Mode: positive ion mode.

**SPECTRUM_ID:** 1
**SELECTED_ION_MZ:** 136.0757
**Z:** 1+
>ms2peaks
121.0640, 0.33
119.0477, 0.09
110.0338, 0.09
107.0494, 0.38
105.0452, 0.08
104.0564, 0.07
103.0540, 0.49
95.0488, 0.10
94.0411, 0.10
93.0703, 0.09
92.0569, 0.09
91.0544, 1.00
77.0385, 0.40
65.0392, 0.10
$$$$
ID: The ion is C8H10NO+. Possibly formed in the source. It comes off at 0.4 min.
Fragment ions: 107.0494 C7H7O+; 95.0488 C6H7O+; 93.0703 C7H9+; 91.0544 C7H7+; 77.0385 C6H5+; 65.0392 C5H5+

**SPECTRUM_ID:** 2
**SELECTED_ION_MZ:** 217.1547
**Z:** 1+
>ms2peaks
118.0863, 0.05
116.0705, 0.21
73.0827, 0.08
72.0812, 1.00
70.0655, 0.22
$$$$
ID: Likely formula C10H20N2O3 ([M+H]+, ion C10H21N2O3+). Class: Carboxylic acids and derivatives. It comes off at 0.6 min.
Candidates for C10H20N2O3 [M+H]+, with the chance of each: Valylvaline, CC(C)C(N)C(=O)NC(C(=O)O)C(C)C (16%); something else (84%)
Fragment ions: 118.0863 C5H12NO2+; 116.0705 C5H10NO2+; 72.0812 C4H10N+; 70.0655 C4H8N+

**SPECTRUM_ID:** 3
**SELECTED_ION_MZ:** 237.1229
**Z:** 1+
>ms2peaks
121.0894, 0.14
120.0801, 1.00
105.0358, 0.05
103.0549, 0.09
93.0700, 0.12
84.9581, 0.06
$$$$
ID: Likely formula C12H16N2O3 ([M+H]+, ion C12H17N2O3+). Class: Carboxylic acids and derivatives. It comes off at 1.1 min.
Fragment ions: 121.0894 C8H11N+•; 120.0801 C8H10N+; 103.0549 C8H7+; 93.0700 C7H9+

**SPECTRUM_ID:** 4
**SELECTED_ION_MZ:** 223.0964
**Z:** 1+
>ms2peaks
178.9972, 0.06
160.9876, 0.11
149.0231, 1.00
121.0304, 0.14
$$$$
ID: Likely formula C12H14O4 ([M+H]+, ion C12H15O4+). It comes off at 1.6 min.
Candidates for C12H14O4 [M+H]+, with the chance of each: Diethyl phthalate, CCOC(=O)c1ccccc1C(=O)OCC (44%); Monobutyl phthalate, CCCCOC(=O)c1ccccc1C(=O)O (16%); something else (40%)
Fragment ions: 149.0231 C8H5O3+

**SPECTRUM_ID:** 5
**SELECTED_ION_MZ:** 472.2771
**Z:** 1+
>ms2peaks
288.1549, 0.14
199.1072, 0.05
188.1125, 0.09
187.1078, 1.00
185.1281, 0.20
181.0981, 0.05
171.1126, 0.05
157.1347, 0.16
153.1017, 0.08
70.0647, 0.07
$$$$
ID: Likely formula C21H37N5O7 ([M+H]+, ion C21H38N5O7+). Class: Polypeptides. It comes off at 2.7 min.
Candidates for C21H37N5O7 [M+H]+, with the chance of each: CC(C)CC(N)C(=O)NC(C)C(=O)NC(C(=O)N1CCCC1C(=O)NC(C)C(=O)O)C(C)O (in silico) (8%); CCC(C)C(N)C(=O)NC(C)C(=O)NC(C(=O)N1CCCC1C(=O)NC(C)C(=O)O)C(C)O (in silico) (3%); something else (89%)
Fragment ions: 288.1549 C12H22N3O5+; 199.1072 C9H15N2O3+; 187.1078 C8H15N2O3+; 185.1281 C9H17N2O2+; 171.1126 C8H15N2O2+; 153.1017 C8H13N2O+; 70.0647 C4H8N+

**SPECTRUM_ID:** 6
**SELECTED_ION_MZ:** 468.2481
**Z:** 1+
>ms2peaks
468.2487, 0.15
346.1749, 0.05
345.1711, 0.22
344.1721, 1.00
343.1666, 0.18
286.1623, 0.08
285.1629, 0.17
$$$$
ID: The ion is C26H34N3O5+. Possibly formed in the source. It comes off at 4.0 min.
Fragment ions: 468.2487 precursor; 345.1711 C23H23NO2+•; 344.1721 C19H24N2O4+•; 285.1629 C22H21+

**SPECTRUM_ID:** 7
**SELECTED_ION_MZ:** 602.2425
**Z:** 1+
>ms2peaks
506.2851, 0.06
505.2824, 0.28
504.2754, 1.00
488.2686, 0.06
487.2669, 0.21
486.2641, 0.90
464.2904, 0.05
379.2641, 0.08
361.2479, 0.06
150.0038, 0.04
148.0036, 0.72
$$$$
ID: Level 2: C26H45NO9S2 | [M+Na]+ | CC(CCC(=O)NCCS(=O)(=O)O)C1CCC2C3CCC4CC(OS(=O)(=O)O)CCC4(C)C3CC(O)C12C Could also be CC(CCC(=O)NCCS(=O)(=O)O)C1CCC2C3C(O)CC4CC(OS(=O)(=O)O)CCC4(C)C3CCC12C. It comes off at 4.6 min.
Fragment ions: 504.2754 C26H43NNaO5S+; 486.2641 C25H42O7S+•; 379.2641 C21H40NaO2S+

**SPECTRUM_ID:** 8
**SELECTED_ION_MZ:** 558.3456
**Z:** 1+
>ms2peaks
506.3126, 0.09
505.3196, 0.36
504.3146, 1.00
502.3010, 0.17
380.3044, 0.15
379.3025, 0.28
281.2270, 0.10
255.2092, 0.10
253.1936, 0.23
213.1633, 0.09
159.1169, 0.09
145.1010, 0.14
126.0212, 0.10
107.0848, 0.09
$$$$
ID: Likely formula C29H51NO7S ([M+H]+, ion C29H52NO7S+). Class: Steroids and steroid derivatives. It comes off at 5.3 min.
Candidates for C29H51NO7S [M+H]+, with the chance of each: CC(CCCC(C)C1CCC2C3C(O)CC4CC(O)CCC4(C)C3CC(O)C12C)C(=O)NCCS(=O)(=O)O (44%); something else (56%)
Fragment ions: 506.3126 C25H48NO7S+; 504.3146 C29H46NO4S+; 379.3025 C24H43OS+; 281.2270 C21H29+; 255.2092 C19H27+; 213.1633 C16H21+; 159.1169 C12H15+; 145.1010 C11H13+; 126.0212 C2H8NO3S+; 107.0848 C8H11+

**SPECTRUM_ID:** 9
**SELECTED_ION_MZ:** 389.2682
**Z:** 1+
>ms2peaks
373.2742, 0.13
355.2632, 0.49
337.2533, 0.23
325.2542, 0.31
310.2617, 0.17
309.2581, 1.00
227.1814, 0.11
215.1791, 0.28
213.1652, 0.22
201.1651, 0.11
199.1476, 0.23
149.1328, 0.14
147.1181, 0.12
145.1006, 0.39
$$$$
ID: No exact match. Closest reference: 12-Ketolithocholic acid, CC(CCC(=O)O)C1CCC2C3CCC4CC(O)CCC4(C)C3CC(=O)C12C ([M+H]+ 391.2843), shifted by -2.0157 (-H2). Formula C24H36O4, [M+H]+. Reads as two fewer hydrogens (one more ring or double bond). The formula is firmer than the structure. It comes off at 5.8 min.
Fragment ions: 309.2581 C23H33+; 215.1791 C16H23+; 199.1476 C15H19+; 149.1328 C11H17+; 145.1006 C11H13+

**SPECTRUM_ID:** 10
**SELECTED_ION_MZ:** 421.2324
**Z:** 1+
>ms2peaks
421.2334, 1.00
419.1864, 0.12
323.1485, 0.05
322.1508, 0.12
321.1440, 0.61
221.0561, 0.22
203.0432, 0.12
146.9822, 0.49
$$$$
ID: Likely formula C18H39O7P ([M+Na]+, ion C18H39NaO7P+). Class: Organic phosphoric acids and derivatives. It comes off at 6.9 min.
Candidates for C18H39O7P [M+Na]+, with the chance of each: Tri(butoxyethyl)phosphate, CCCCOCCOP(=O)(OCCOCCCC)OCCOCCCC (17%); something else (83%)
Fragment ions: 421.2334 precursor; 321.1440 C12H27NaO6P+; 203.0432 C6H13NaO4P+; 146.9822 C2H5NaO4P+

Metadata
Species: Acinonyx jubatus
Acquired on: maXis
Preparation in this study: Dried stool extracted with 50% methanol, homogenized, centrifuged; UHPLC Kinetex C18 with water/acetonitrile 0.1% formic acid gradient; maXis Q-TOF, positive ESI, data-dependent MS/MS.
Time: day 13 of diet change
Health: healthy
Material: feces
Dataset: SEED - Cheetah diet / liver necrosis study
